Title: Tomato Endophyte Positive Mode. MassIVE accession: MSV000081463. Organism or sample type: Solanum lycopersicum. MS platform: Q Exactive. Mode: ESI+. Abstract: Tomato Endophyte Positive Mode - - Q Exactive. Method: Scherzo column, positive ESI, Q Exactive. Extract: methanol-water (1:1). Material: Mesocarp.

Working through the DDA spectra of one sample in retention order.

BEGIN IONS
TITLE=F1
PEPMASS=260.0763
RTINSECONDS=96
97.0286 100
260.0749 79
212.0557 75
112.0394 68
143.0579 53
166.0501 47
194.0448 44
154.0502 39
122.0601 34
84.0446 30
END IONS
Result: No confident match or formula.

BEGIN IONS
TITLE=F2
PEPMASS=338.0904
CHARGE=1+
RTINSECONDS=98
276.0712 100 C10H14NO8+ loss of C2H6S
258.0609 75 C10H12NO7+ loss of C2H8OS
176.0344 24 C9H6NO3+ loss of C3H14O5S
240.0504 21 C10H10NO6+ loss of C2H10O2S
194.0449 19 C9H8NO4+ loss of C3H12O4S
222.0400 18 C10H8NO5+ loss of C2H12O3S
84.0445 18 C4H6NO+
164.0343 17 C8H6NO3+ loss of C4H14O5S
172.0605 8 C7H10NO4+ loss of C5H10O4S
198.0398 7 C8H8NO5+ loss of C4H12O3S
END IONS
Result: Precursor ion composition C12H20NO8S+; no structure assigned.

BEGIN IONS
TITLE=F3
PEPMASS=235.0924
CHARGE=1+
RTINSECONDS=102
130.0499 100 C5H8NO3+ loss of C3H7NO3
84.0446 80 C4H6NO+ loss of C4H9NO5
88.0394 75 C3H6NO2+ loss of C5H9NO4
110.0714 18
84.0809 15 C5H10N+ loss of C3H5NO6
147.0764 14 C5H11N2O3+ loss of C3H4O3
70.0654 9 C4H8N+ loss of C4H7NO6
86.0965 7 C5H12N+ loss of C3H3NO6
129.1020 4 C6H13N2O+ loss of C2H2O5
102.0549 4
END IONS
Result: Ion C8H15N2O6+, likely [M+H]+ of C8H14N2O6; structure open.
Structure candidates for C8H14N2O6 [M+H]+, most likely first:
- NC(CCC(=O)NC(CO)C(=O)O)C(=O)O: 24%
- aspartylthreonine, CC(O)C(NC(=O)C(N)CC(=O)O)C(=O)O: 6%
- NC(=O)CCC(NC(=O)C(O)CO)C(=O)O (in silico): 4%
- not listed: 66%

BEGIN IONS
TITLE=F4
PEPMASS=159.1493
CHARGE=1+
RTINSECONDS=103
142.1227 100 C8H16NO+ loss of NH3
72.0811 72 C4H10N+ loss of C4H9NO
159.1493 19 C8H19N2O+ (precursor)
100.0757 5 C5H10NO+ loss of C3H9N
71.0494 3
88.0757 3
END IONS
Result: Ion C8H19N2O+, likely [M+H]+ of C8H18N2O; structure open. Class: Carboximidic acids and derivatives.
Structure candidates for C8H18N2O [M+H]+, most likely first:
- CCC=C(O)NCCCCN (in silico): 12%
- not listed: 88%

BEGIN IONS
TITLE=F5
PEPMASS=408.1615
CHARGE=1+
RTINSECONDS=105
208.0606 100 C10H10NO4+
130.0500 49 C5H8NO3+
84.0445 43 C4H6NO+
147.0765 36 C5H11N2O3+
354.1301 25 C15H20N3O7+ loss of 3 H2O
168.0658 16 C8H10NO3+
162.0550 15 C9H8NO2+
164.0708 12 C9H10NO2+
134.0601 12 C8H8NO+
196.0605 12 C9H10NO4+
END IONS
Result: Ion C15H26N3O10+, likely [M+H]+ of C15H25N3O10; structure open.

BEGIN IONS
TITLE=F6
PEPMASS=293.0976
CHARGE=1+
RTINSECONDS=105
130.0500 100 C5H8NO3+ loss of C5H9NO5
84.0445 47 C4H6NO+
142.0500 44 C6H8NO3+ loss of C4H9NO5
230.0660 27 C9H12NO6+ loss of CH5NO2
114.0550 27 C5H8NO2+ loss of C5H9NO6
194.0448 23 C9H8NO4+ loss of CH9NO4
240.0504 21 C10H10NO6+ loss of 2 H2O + NH3
293.0976 18 C10H17N2O8+ (precursor)
258.0607 17 C10H12NO7+ loss of H2O + NH3
184.0605 14 C8H10NO4+ loss of C2H7NO4
END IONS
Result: Ion C10H17N2O8+, likely [M+H]+ of C10H16N2O8; structure open. Class: Carboxylic acids and derivatives.

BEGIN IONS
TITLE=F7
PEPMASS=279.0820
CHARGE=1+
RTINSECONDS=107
220.0454 100 C7H10NO7+ loss of C2H5NO
261.0717 89 C9H13N2O7+ loss of H2O
133.0609 66 C4H9N2O3+ loss of C5H6O5
226.0349 61 C9H8NO6+ loss of 2 H2O + NH3
140.0342 59 C6H6NO3+ loss of C3H9NO5
174.0399 56 C6H8NO5+ loss of C3H7NO3
86.0238 56 C3H4NO2+ loss of C6H11NO6
110.0237 55 C5H4NO2+ loss of C4H11NO6
279.0819 54 C9H15N2O8+ (precursor)
233.0770 54 C8H13N2O6+ loss of CH2O2
END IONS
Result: Ion C9H15N2O8+, likely [M+H]+ of C9H14N2O8; structure open.
Structure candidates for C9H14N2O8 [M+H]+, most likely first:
- NC(=O)CC(NC(C(=O)O)C(O)CC(=O)O)C(=O)O (in silico): 13%
- not listed: 87%

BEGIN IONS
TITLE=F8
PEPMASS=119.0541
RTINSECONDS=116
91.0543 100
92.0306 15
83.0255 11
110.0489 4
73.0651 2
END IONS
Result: No annotation.

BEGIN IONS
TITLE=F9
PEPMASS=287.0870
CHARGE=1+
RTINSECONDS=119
208.0606 100 C10H10NO4+ loss of CH5NO3
84.0446 81 C4H6NO+
130.0500 72 C5H8NO3+ loss of C6H7NO4
81.0337 71 C5H5O+
134.0601 63 C8H8NO+ loss of C3H7NO6
97.0285 61 C5H5O2+ loss of C6H10N2O5
162.0551 49 C9H8NO2+ loss of C2H7NO5
180.0656 18 C9H10NO3+ loss of C2H5NO4
96.0445 15 C5H6NO+ loss of C6H9NO6
206.0445 15 C10H8NO4+ loss of CH7NO3
END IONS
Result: Tentative composition C11H15N2O7+.

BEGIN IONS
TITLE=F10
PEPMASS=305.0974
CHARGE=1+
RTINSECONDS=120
208.0606 100 C10H10NO4+ loss of CH7NO4
130.0499 65 C5H8NO3+ loss of C6H9NO5
84.0445 62 C4H6NO+
97.0285 44 C5H5O2+
81.0337 37 C5H5O+
162.0550 32 C9H8NO2+ loss of C2H9NO6
287.0872 29 C11H15N2O7+ loss of H2O
134.0601 28 C8H8NO+ loss of C3H9NO7
225.0872 27 C10H13N2O4+ loss of CH4O4
270.0606 17 C11H12NO7+ loss of H2O + NH3
END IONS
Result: Tentative composition C11H17N2O8+. This ion alone may not settle the call.

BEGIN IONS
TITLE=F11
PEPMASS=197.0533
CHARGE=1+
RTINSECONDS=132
197.0533 100 C6H10N2NaO4+ (precursor)
180.0269 31 C6H7NNaO4+ loss of NH3
151.0481 29 C5H8N2NaO2+ loss of CH2O2
152.0321 17 C5H7NNaO3+ loss of CH3NO
169.0585 13 C5H10N2NaO3+ loss of CO
123.0531 9 C4H8N2NaO+ loss of C2H2O3
137.0598 9
151.0760 7
179.0707 7
105.0701 6
END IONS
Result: Ion C6H10N2NaO4+, likely [M+Na]+ of C6H10N2O4; structure open.
Structure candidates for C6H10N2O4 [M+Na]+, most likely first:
- 5-amino-2-formamido-5-oxopentanoic acid, NC(=O)CCC(NC=O)C(=O)O (in silico): 14%
- 4,4-diformamidobutanoic acid, O=CNC(CCC(=O)O)NC=O: 6%
- not listed: 80%

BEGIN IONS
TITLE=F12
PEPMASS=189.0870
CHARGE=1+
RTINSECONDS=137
130.0499 100 C5H8NO3+ loss of C2H5NO
84.0445 47 C4H6NO+ loss of C3H7NO3
86.0965 27
172.0606 3 C7H10NO4+ loss of NH3
129.0659 3 C5H9N2O2+ loss of C2H4O2
147.0763 3 C5H11N2O3+ loss of C2H2O
147.0849 3
102.0550 2 C4H8NO2+ loss of C3H5NO2
84.0809 2
83.0605 2 C4H7N2+ loss of C3H6O4
END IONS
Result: C7H12N2O4, seen as [M+H]+. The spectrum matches Aceglutamide, C(C)(=O)NC(CCC(N)=O)C(=O)O (MSI level 2).

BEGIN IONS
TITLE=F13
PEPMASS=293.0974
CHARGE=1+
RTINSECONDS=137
130.0499 100 C5H8NO3+ loss of C5H9NO5
84.0445 68 C4H6NO+
146.0449 62 C5H8NO4+ loss of C5H9NO4
128.0342 60 C5H6NO3+ loss of C5H11NO5
147.0765 45 C5H11N2O3+ loss of C5H6O5
100.0393 39 C4H6NO2+ loss of C6H11NO6
149.0390 16
82.0289 10 C4H4NO+
195.0081 8
149.0027 8
END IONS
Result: Ion C10H17N2O8+, likely [M+H]+ of C10H16N2O8; structure open. Class: Carboxylic acids and derivatives.

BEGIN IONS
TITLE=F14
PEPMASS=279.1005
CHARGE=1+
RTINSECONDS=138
144.0656 100 C6H10NO3+ loss of C4H9NO2S
279.1002 91 C10H19N2O5S+ (precursor)
98.0601 72 C5H8NO+ loss of C5H11NO4S
174.0584 54 C7H12NO2S+ loss of C3H7NO3
151.9768 36
136.0427 35 C4H10NO2S+ loss of C6H9NO3
237.0907 26 C8H17N2O4S+ loss of C2H2O
90.9478 25
102.0550 24 C4H8NO2+ loss of C6H11NO3S
152.9786 21
END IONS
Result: Ion C10H19N2O5S+, likely [M+H]+ of C10H18N2O5S; structure open.
Structure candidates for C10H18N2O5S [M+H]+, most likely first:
- CC(=O)NC(CCSCCC(N)C(=O)O)C(=O)O (in silico): 17%
- not listed: 83%

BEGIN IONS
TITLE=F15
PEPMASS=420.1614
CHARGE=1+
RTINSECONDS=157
301.1025 100 C12H17N2O7+ loss of C4H9NO3
402.1510 71 C16H24N3O9+ loss of H2O
114.0550 46 C5H8NO2+
185.0922 13 C8H13N2O3+
86.0601 11 C4H8NO+
257.1132 10 C11H17N2O5+ loss of C5H9NO5
200.0553 10 C8H10NO5+
241.0822 9 C10H13N2O5+ loss of C6H13NO5
218.0659 8 C8H12NO6+
286.1394 6 C12H20N3O5+ loss of C4H6O5
END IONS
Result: Ion C16H26N3O10+, likely [M+H]+ of C16H25N3O10; structure open.

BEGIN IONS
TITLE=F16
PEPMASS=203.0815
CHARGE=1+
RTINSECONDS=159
157.0762 100 C10H9N2+ loss of CH2O2
203.0815 64 C11H11N2O2+ (precursor)
130.0652 35 C9H8N+ loss of C2H3NO2
185.0708 5 C11H9N2O+ loss of H2O
144.0656 5
160.9758 3
134.9967 2
84.0445 2
END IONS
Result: Ion formula C11H11N2O2+; adduct and structure open.
Structure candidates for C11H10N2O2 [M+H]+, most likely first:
- Imino-tryptophan, N=C(Cc1c[nH]c2ccccc12)C(=O)O: 10%
- not listed: 90%

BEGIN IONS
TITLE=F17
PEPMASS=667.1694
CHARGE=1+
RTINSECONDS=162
345.0795 100 C12H18NaO10+
327.0685 15 C12H16NaO9+
229.0684 12 C8H14NaO6+
211.0579 3
139.0001 3
END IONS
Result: Ion C24H36NaO20+, likely [2M+Na]+ of C12H18O10; structure open. This ion alone may not settle the call.

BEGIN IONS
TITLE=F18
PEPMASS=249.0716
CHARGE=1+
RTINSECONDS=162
214.0348 100 C8H8NO6+ loss of H2O + NH3
98.0237 94 C4H4NO2+ loss of C4H9NO5
88.0394 94 C3H6NO2+ loss of C5H7NO5
186.0398 71 C7H8NO5+ loss of CH5NO2
124.0394 66 C6H6NO2+ loss of C2H7NO5
232.0453 53 C8H10NO7+ loss of NH3
150.0187 48 C7H4NO3+ loss of CH9NO4
168.0293 47 C7H6NO4+ loss of CH7NO3
116.0343 46 C4H6NO3+ loss of C4H7NO4
87.0554 46 C3H7N2O+ loss of C5H6O6
END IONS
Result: Ion C8H13N2O7+, likely [M+H]+ of C8H12N2O7; structure open.
Structure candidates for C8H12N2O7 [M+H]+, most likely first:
- NC(=O)CC(NC(=O)C(O)CC(=O)O)C(=O)O (in silico): 20%
- Aspartyl-Aspartate, NC(CC(=O)O)C(=O)NC(CC(=O)O)C(=O)O: 6%
- not listed: 74%

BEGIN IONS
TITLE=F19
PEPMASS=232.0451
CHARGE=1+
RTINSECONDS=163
88.0394 100 C3H6NO2+ loss of C5H4O5
98.0237 89 C4H4NO2+ loss of C4H6O5
124.0394 63 C6H6NO2+ loss of C2H4O5
150.0187 59 C7H4NO3+ loss of CH6O4
186.0395 36 C7H8NO5+ loss of CH2O2
168.0292 34 C7H6NO4+ loss of CH2O2 + H2O
126.0186 34 C5H4NO3+ loss of C3H6O4
116.0343 31 C4H6NO3+ loss of C4H4O4
142.0499 30 C6H8NO3+ loss of C2H2O4
140.0342 20 C6H6NO3+ loss of C2H4O4
END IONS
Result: Ion formula C8H10NO7+; adduct and structure open. Co-elutes with F18, which gives this ion as a fragment: possibly formed in the source.

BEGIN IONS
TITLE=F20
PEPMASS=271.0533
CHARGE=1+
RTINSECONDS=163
271.0536 100 C8H12N2NaO7+ (precursor)
254.0272 71 C8H9NNaO7+ loss of NH3
155.0429 43 C4H8N2NaO3+ loss of C4H4O4
157.0109 39 C4H6NaO5+ loss of C4H6N2O2
182.0422 8 C6H9NNaO4+ loss of C2H3NO3
109.0374 7 C3H6N2NaO+ loss of C5H6O6
138.0163 5 C4H5NNaO3+ loss of C4H7NO4
END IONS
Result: Ion C8H12N2NaO7+, likely [M+Na]+ of C8H12N2O7; structure open.
Structure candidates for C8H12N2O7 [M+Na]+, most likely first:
- NC(=O)CC(NC(=O)COCC(=O)O)C(=O)O (in silico): 8%
- NC(=O)CC(NC(=O)C(O)CC(=O)O)C(=O)O (in silico): 5%
- not listed: 87%

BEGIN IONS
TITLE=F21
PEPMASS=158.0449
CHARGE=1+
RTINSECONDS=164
104.0343 100 C3H6NO3+ loss of C3H2O
116.0343 76 C4H6NO3+ loss of C2H2O
72.0447 73 C3H6NO+ loss of C3H2O3
84.0446 58 C4H6NO+ loss of C2H2O3
140.0342 32 C6H6NO3+ loss of H2O
112.0757 25
86.0238 22 C3H4NO2+ loss of C3H4O2
158.0451 20 C6H8NO4+ (precursor)
73.0287 10 C3H5O2+ loss of C3H3NO2
87.0078 8 C3H3O3+ loss of C3H5NO
END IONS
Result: Ion formula C6H8NO4+; adduct and structure open.

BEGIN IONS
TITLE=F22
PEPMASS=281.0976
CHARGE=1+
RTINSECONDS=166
133.0609 100 C4H9N2O3+ loss of C5H8O5
176.0555 89 C6H10NO5+ loss of C3H7NO3
281.0977 64 C9H17N2O8+ (precursor)
235.0926 48 C8H15N2O6+ loss of CH2O2
175.0714 40 C6H11N2O4+ loss of C3H6O4
222.0611 29 C7H12NO7+ loss of C2H5NO
204.0506 28 C7H10NO6+ loss of C2H7NO2
116.0343 24 C4H6NO3+ loss of C5H11NO5
85.0285 24 C4H5O2+ loss of C5H12N2O6
132.0293 24 C4H6NO4+ loss of C5H11NO4
END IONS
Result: Ion C9H17N2O8+, likely [M+H]+ of C9H16N2O8; structure open. Class: Carboxylic acids and derivatives.
Structure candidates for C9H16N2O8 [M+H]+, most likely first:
- NC(=O)CC(NC(C(=O)O)C(O)C(O)CO)C(=O)O (in silico): 12%
- not listed: 88%

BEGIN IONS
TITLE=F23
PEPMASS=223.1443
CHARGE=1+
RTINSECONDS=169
206.1177 100 C12H16NO2+ loss of NH3
72.0811 53 C4H10N+ loss of C8H9NO2
107.0491 51 C7H7O+ loss of C5H12N2O
136.0758 37 C8H10NO+ loss of C4H9NO
223.1443 34 C12H19N2O2+ (precursor)
179.1262 6
120.0526 5
119.0499 5 C8H7O+ loss of C4H12N2O
91.0542 4
92.0575 3
END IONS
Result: Ion formula C12H19N2O2+; adduct and structure open. Class: Benzene and substituted derivatives.

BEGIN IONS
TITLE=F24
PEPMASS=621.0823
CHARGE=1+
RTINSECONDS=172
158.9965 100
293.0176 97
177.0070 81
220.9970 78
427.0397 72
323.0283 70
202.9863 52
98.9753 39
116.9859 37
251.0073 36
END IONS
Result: Not annotated.

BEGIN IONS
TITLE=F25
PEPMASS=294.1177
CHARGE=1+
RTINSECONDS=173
150.0914 100 C9H12NO+ loss of C2H8O7
258.0970 99 C11H16NO6+ loss of 2 H2O
230.1023 79 C10H16NO5+ loss of CH2O2 + H2O
248.1128 47 C10H18NO6+ loss of CH2O2
196.0969 43 C10H14NO3+ loss of CH6O5
276.1075 40 C11H18NO7+ loss of H2O
294.1169 38 C11H20NO8+ (precursor)
72.0811 37 C4H10N+
120.0808 36 C8H10N+ loss of C3H10O8
130.0500 20 C5H8NO3+ loss of C6H12O5
END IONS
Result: Ion C11H20NO8+, likely [M+H]+ of C11H19NO8; structure open.
Structure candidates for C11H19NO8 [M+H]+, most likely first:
- CC(C)C(NC(=O)C1OC(O)C(O)C(O)C1O)C(=O)O (in silico): 17%
- CC(C)C(NC(=O)C(O)C(O)C(O)C(O)C=O)C(=O)O (in silico): 3%
- not listed: 80%

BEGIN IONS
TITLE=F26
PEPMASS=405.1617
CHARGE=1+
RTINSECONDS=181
130.0499 100 C5H8NO3+
147.0764 68 C5H11N2O3+
84.0445 56 C4H6NO+
276.1186 23 C10H18N3O6+ loss of C5H7NO3
168.0655 15 C8H10NO3+
213.0871 9 C9H13N2O4+ loss of C6H12N2O5
102.0549 8 C4H8NO2+
101.0709 8 C4H9N2O+
241.0820 8 C10H13N2O5+ loss of C5H12N2O4
196.0603 7 C9H10NO4+
END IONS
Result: Ion C15H25N4O9+, likely [M+H]+ of C15H24N4O9; structure open.
Structure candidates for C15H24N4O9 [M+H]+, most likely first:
- NC(=O)CCC(NC(=O)CCC(NC(=O)CCC(N)C(=O)O)C(=O)O)C(=O)O: 44%
- not listed: 56%

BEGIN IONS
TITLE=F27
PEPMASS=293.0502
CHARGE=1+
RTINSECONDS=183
195.0741 100 C7H12N2NaO3+ loss of H3PO4
164.0083 61 C2H8NNaO4P+ loss of C5H7NO3
120.9661 60
293.0506 60 C7H15N2NaO7P+ (precursor)
152.0319 41 C5H7NNaO3+ loss of C2H8NO4P
173.0922 38
160.0606 33 C6H10NO4+ loss of CH5NNaO3P
127.0866 30 C6H11N2O+ loss of CH4NaO6P
132.0656 28 C5H10NO3+ loss of C2H5NNaO4P
177.0638 10
END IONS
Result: Ion C7H15N2NaO7P+, likely [M+Na]+ of C7H15N2O7P; structure open. Class: Carboxylic acids and derivatives. This ion alone may not settle the call.

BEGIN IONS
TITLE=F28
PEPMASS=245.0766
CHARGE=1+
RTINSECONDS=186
84.0445 100 C4H6NO+ loss of C5H7NO5
136.0394 63 C7H6NO2+ loss of C2H7NO4
116.0342 44 C4H6NO3+ loss of C5H7NO3
134.0448 35 C4H8NO4+ loss of C5H5NO2
98.0237 25 C4H4NO2+ loss of C5H9NO4
154.0499 21 C7H8NO3+ loss of C2H5NO3
182.0448 14 C8H8NO4+ loss of CH5NO2
164.0342 9 C8H6NO3+ loss of CH7NO3
129.0658 8 C5H9N2O2+ loss of C4H4O4
130.0499 7 C5H8NO3+ loss of C4H5NO3
END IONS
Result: Ion formula C9H13N2O6+; adduct and structure open. Class: Carboxylic acids and derivatives.

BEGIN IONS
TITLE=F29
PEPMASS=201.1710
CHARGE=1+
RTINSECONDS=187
128.1070 100 C7H14NO+ loss of C2H7N3
201.1711 63 C9H21N4O+ (precursor)
127.1230 33 C7H15N2+ loss of C2H6N2O
145.1336 23 C7H17N2O+ loss of C2H4N2
72.0811 19 C4H10N+ loss of C5H11N3O
170.1289 18 C8H16N3O+ loss of CH5N
127.0390 16
184.1447 15 C9H18N3O+ loss of NH3
129.1022 11 C6H13N2O+ loss of C3H8N2
86.0602 10 C4H8NO+ loss of C5H13N3
END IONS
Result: Ion C9H21N4O+, likely [M+H]+ of C9H20N4O; structure open.

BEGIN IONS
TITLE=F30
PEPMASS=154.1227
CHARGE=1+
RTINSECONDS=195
83.0493 100 C5H7O+ loss of C4H9N
154.1227 58 C9H16NO+ (precursor)
136.0758 38
126.0914 28 C7H12NO+ loss of C2H4
108.0808 14 C7H10N+ loss of C2H6O
98.0601 14 C5H8NO+ loss of C4H8
87.0441 9
108.0445 9
112.0757 9 C6H10NO+ loss of C3H6
96.0808 6 C6H10N+ loss of C3H6O
END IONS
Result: Ion formula C9H16NO+; adduct and structure open.

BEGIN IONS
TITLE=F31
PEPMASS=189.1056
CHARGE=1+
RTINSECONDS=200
101.0056 100 C4H5OS+ loss of C4H12N2
172.0792 38 C8H14NOS+ loss of NH3
72.0811 17 C4H10N+ loss of C4H7NOS
189.1059 10 C8H17N2OS+ (precursor)
73.0110 7 C3H5S+ loss of C5H12N2O
86.0965 7 C5H12N+ loss of C3H5NOS
89.1074 6 C4H13N2+ loss of C4H4OS
132.1019 3
115.0866 3
END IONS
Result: Ion C8H17N2OS+, likely [M+H]+ of C8H16N2OS; structure open.
Structure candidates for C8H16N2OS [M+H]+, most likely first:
- N-(4-aminobutyl)-3-methylsulfanylprop-2-enamide, CSC=CC(=O)NCCCCN: 46%
- not listed: 54%

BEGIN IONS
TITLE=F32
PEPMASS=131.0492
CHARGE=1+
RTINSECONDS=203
103.0543 100 C8H7+ loss of CO
125.9611 23
85.0478 16
85.0285 15
71.9296 11
107.9504 11
84.0445 5
89.9399 4
95.0492 4
72.9374 4
END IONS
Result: Neutral formula C9H8O2 ([M+H-H2O]+); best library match Cinnamic acid, SMILES O=C(O)C=Cc1ccccc1. Isomers are not excluded.

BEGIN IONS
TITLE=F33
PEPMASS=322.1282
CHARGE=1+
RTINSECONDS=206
322.1283 100 C16H20NO6+ (precursor)
160.0758 86 C10H10NO+ loss of C6H10O5
142.0652 28 C10H8N+ loss of C6H12O6
144.0808 14 C10H10N+ loss of C6H10O6
85.0285 10 C4H5O2+
143.0729 6
132.0809 5 C9H10N+ loss of C7H10O6
97.0285 5 C5H5O2+
158.0602 3
127.0390 3
END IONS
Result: Ion formula C16H20NO6+; adduct and structure open.

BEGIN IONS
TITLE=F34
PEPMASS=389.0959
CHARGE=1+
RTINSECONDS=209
238.0710 100
220.0607 85
192.0655 46 C10H10NO3+ loss of CH12NO8P
176.0707 42 C10H10NO2+
126.0550 40 C6H8NO2+
110.0601 37 C6H8NO+
148.0757 34 C9H10NO+
191.0816 31 C10H11N2O2+ loss of CH11O9P
255.0974 24
84.0446 23 C4H6NO+
END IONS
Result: Ion C11H22N2O11P+, likely [M+H]+ of C11H21N2O11P; structure open.
Structure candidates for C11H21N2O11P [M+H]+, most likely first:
- NC(=O)CCC(NCC(=O)C(O)C(O)C(O)COP(=O)(O)O)C(=O)O (in silico): 11%
- NC(=O)CCC(N)C(=O)OCC(=O)C(O)C(O)C(O)COP(=O)(O)O: 4%
- not listed: 85%

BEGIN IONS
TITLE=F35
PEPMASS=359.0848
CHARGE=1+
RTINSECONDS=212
130.0500 100 C5H8NO3+
97.0285 49 C5H5O2+
84.0445 44 C4H6NO+
226.0712 39
208.0607 35
180.0657 32 C9H10NO3+ loss of CH10NO7P
81.0337 18 C5H5O+
147.0766 17 C5H11N2O3+
70.0655 15 C4H8N+
96.0444 13 C5H6NO+
END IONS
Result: Ion C10H20N2O10P+, likely [M+H]+ of C10H19N2O10P; structure open.
Structure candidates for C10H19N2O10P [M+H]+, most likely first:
- NC(=O)CCC(NCC(=O)C(O)C(O)COP(=O)(O)O)C(=O)O (in silico): 21%
- NC(=O)CCC(NC1OC(COP(=O)(O)O)C(O)C1O)C(=O)O: 5%
- not listed: 74%

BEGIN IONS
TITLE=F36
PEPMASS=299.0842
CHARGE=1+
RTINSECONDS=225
299.0848 100 C10H16N2NaO7+ (precursor)
183.0742 85 C6H12N2NaO3+ loss of C4H4O4
172.9523 31
190.9634 16
86.0966 16 C5H12N+
253.0804 12 C9H14N2NaO5+ loss of CH2O2
225.0853 7 C8H14N2NaO4+ loss of C2H2O3
152.0706 7 C8H10NO2+ loss of C2H6NNaO5
201.0075 3
154.9420 3
END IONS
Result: Ion C10H16N2NaO7+, likely [M+Na]+ of C10H16N2O7; structure open.

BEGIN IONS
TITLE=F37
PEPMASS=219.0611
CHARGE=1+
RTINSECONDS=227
88.0394 100 C3H6NO2+ loss of C4H5NO4
174.0401 47 C6H8NO5+ loss of CH3NO
202.0346 30 C7H8NO6+ loss of NH3
104.0342 23 C3H6NO3+ loss of C4H5NO3
70.0291 22 C3H4NO+ loss of C4H7NO5
156.0292 20 C6H6NO4+ loss of CH5NO2
146.0601 19
191.0816 14
87.0554 13 C3H7N2O+ loss of C4H4O5
156.0656 12
END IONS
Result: Ion C7H11N2O6+, likely [M+H]+ of C7H10N2O6; structure open. Class: Carboxylic acids and derivatives.
Structure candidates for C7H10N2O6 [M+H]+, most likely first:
- NC(=O)CC(NC(=O)CC(=O)O)C(=O)O (in silico): 15%
- not listed: 85%

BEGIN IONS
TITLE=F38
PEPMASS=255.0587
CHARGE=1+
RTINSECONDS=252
211.0691 100 C7H12N2NaO4+ loss of CO2
255.0594 44 C8H12N2NaO6+ (precursor)
194.0423 43 C7H9NNaO4+ loss of CH3NO2
127.0390 18 C6H7O3+ loss of C2H5N2NaO3
141.0294 16 C5H5N2O3+ loss of C3H7NaO3
123.0533 15 C4H8N2NaO+ loss of C4H4O5
95.0605 14 C5H7N2+ loss of C3H5NaO6
151.0480 13 C5H8N2NaO2+ loss of C3H4O4
152.0319 13 C5H7NNaO3+ loss of C3H5NO3
169.0588 12 C5H10N2NaO3+ loss of C3H2O3
END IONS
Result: Ion C8H12N2NaO6+, likely [M+Na]+ of C8H12N2O6; structure open.
Structure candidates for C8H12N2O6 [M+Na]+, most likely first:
- 5-amino-2-[(2-carboxyacetyl)amino]-5-oxopentanoic acid, NC(=O)CCC(NC(=O)CC(=O)O)C(=O)O (in silico): 21%
- not listed: 79%
